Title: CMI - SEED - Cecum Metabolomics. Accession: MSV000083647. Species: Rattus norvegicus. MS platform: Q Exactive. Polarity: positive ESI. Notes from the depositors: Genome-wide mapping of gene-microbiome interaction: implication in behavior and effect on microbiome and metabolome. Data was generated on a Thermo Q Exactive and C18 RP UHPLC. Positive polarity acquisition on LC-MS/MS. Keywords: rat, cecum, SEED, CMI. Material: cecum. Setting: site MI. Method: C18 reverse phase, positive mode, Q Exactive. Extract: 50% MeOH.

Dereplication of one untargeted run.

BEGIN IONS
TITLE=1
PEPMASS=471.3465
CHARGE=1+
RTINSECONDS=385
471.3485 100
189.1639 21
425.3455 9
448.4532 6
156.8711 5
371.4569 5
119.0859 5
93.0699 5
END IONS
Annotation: Ion formula C30H47O4+; adduct and structure open.
Possible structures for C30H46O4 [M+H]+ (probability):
- CC1CCC2(C(=O)O)CCC3(C)C(=CCC4C5(C)CC6OC6C(C)(CO)C5CCC43C)C2C1C (0.17)
- Lantic acid, CC1CCC2(C(=O)O)CCC3(C)C(=CCC4C56CCC(O)(OC5)C(C)(C)C6CCC43C)C2C1C (0.16)
- CC1CCC2(C(=O)O)CCC3(C=O)C(=CCC4C5(C)CCC(O)C(C)(C)C5CCC43C)C2C1C (0.06)
- none of these (0.61)
Peak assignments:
- 471.3485 C30H47O4+ (precursor)
- 189.1639 C14H21+
- 119.0859 C9H11+
- 93.0699 C7H9+

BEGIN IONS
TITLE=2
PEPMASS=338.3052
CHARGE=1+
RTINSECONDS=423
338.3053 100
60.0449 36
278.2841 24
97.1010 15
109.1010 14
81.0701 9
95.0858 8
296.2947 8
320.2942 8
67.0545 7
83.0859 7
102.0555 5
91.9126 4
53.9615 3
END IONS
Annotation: Ion formula C21H40NO2+; adduct and structure open.
Peak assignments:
- 338.3053 C21H40NO2+ (precursor)
- 320.2942 C21H38NO+ loss of H2O
- 296.2947 C19H38NO+ loss of C2H2O
- 278.2841 C19H36N+ loss of C2H4O2
- 109.1010 C8H13+
- 102.0555 C4H8NO2+
- 97.1010 C7H13+
- 95.0858 C7H11+
- 83.0859 C6H11+
- 81.0701 C6H9+
- 67.0545 C5H7+
- 60.0449 C2H6NO+

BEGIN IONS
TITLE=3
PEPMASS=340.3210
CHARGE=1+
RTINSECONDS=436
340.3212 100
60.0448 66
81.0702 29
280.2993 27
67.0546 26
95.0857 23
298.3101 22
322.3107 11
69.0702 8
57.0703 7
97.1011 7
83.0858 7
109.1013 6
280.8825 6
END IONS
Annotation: Ion formula C21H42NO2+; adduct and structure open. Likely class: Carboxylic acids and derivatives.
Peak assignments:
- 340.3212 C21H42NO2+ (precursor)
- 322.3107 C21H40NO+ loss of H2O
- 298.3101 C19H40NO+ loss of C2H2O
- 280.2993 C19H38N+ loss of C2H4O2
- 109.1013 C8H13+
- 97.1011 C7H13+
- 95.0857 C7H11+
- 83.0858 C6H11+
- 81.0702 C6H9+
- 69.0702 C5H9+
- 67.0546 C5H7+
- 60.0448 C2H6NO+
- 57.0703 C4H9+

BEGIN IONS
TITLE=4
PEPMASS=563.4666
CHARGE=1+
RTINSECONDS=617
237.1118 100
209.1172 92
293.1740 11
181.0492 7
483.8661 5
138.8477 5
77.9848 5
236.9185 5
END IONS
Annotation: C35H63O5+; most likely C35H62O5 as [M+H]+. No structure assigned.
Peak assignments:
- 293.1740 C17H25O4+
- 237.1118 C13H17O4+
- 209.1172 C12H17O3+
- 181.0492 C9H9O4+
